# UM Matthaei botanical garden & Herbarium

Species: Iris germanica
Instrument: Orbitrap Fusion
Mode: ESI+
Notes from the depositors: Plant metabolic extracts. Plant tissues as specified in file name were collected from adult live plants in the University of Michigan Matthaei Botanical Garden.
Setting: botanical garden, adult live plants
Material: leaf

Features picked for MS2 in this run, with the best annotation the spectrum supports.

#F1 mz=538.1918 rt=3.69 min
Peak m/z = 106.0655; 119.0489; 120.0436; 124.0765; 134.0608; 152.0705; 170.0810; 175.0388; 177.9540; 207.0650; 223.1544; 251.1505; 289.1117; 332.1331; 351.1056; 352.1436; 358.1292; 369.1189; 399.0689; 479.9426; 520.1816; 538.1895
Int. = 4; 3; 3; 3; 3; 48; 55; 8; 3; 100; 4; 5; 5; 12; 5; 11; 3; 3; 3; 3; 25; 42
Ion C25H32NO12+, likely [M+H]+ of C25H31NO12; structure open.
Peaks:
- 106.0655 = C7H8N+
- 152.0705 = C8H10NO2+
- 170.0810 = C8H12NO3+
- 175.0388 = C10H7O3+
- 207.0650 = C11H11O4+
- 251.1505 = C11H23O6+
- 332.1331 = C14H22NO8+
- 520.1816 = C25H30NO11+
- 538.1895 = C25H32NO12+ precursor
Ranked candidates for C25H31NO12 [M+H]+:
- 0.19 COc1cc(C=CC(=O)OCC2OC(OCc3cnc(C)c(O)c3CO)C(O)C(O)C2O)cc(OC)c1O (in silico)
- 0.81 none of these

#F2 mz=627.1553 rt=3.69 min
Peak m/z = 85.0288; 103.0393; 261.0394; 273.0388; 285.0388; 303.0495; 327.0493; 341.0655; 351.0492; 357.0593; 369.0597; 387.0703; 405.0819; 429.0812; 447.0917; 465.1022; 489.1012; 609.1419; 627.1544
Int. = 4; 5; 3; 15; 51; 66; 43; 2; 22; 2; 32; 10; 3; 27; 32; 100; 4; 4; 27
Ion C27H31O17+, likely [M+H]+ of C27H30O17; structure open.
Peaks:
- 85.0288 = C4H5O2+
- 103.0393 = C4H7O3+
- 273.0388 = C14H9O6+
- 285.0388 = C15H9O6+
- 303.0495 = C15H11O7+
- 327.0493 = C17H11O7+
- 369.0597 = C19H13O8+
- 387.0703 = C19H15O9+
- 429.0812 = C21H17O10+
- 447.0917 = C21H19O11+
- 465.1022 = C21H21O12+
- 627.1544 = C27H31O17+ precursor

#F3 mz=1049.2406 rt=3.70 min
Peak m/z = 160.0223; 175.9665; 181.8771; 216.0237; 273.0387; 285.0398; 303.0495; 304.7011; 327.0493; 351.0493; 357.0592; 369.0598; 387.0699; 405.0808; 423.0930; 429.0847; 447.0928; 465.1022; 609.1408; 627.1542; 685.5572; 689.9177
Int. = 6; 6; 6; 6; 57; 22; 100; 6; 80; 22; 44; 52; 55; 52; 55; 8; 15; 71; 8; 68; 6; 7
Composition C46H49O28+; not identified further.
Peaks:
- 273.0387 = C14H9O6+
- 285.0398 = C15H9O6+
- 303.0495 = C15H11O7+
- 327.0493 = C17H11O7+
- 351.0493 = C19H11O7+
- 357.0592 = C18H13O8+
- 369.0598 = C19H13O8+
- 387.0699 = C19H15O9+
- 405.0808 = C19H17O10+
- 423.0930 = C19H19O11+
- 447.0928 = C21H19O11+
- 465.1022 = C21H21O12+
- 609.1408 = C34H25O11+
- 627.1542 = C27H31O17+

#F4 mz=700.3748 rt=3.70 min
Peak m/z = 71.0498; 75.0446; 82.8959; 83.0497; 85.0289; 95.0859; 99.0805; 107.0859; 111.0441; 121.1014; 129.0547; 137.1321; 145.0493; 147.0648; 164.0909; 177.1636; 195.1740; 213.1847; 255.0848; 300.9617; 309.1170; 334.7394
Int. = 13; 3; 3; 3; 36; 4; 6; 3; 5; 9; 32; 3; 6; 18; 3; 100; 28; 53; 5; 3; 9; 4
Ion C31H58NO16+, likely [M+NH4]+ of C31H54O16; structure open.
Peaks:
- 71.0498 = C4H7O+
- 85.0289 = C4H5O2+
- 99.0805 = C6H11O+
- 111.0441 = C6H7O2+
- 121.1014 = C9H13+
- 129.0547 = C6H9O3+
- 145.0493 = C6H9O4+
- 147.0648 = C6H11O4+
- 177.1636 = C13H21+
- 195.1740 = C13H23O+
- 213.1847 = C13H25O2+
- 309.1170 = C12H21O9+

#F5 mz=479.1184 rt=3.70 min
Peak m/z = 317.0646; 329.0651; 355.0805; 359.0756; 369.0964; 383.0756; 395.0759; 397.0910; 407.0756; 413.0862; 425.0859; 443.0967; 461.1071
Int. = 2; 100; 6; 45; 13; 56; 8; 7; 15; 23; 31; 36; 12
Composition C22H23O12+; not identified further.
Peaks:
- 329.0651 = C17H13O7+
- 355.0805 = C19H15O7+
- 359.0756 = C18H15O8+
- 369.0964 = C20H17O7+
- 383.0756 = C20H15O8+
- 395.0759 = C21H15O8+
- 397.0910 = C21H17O8+
- 407.0756 = C22H15O8+
- 413.0862 = C21H17O9+
- 425.0859 = C22H17O9+
- 443.0967 = C22H19O10+
- 461.1071 = C22H21O11+
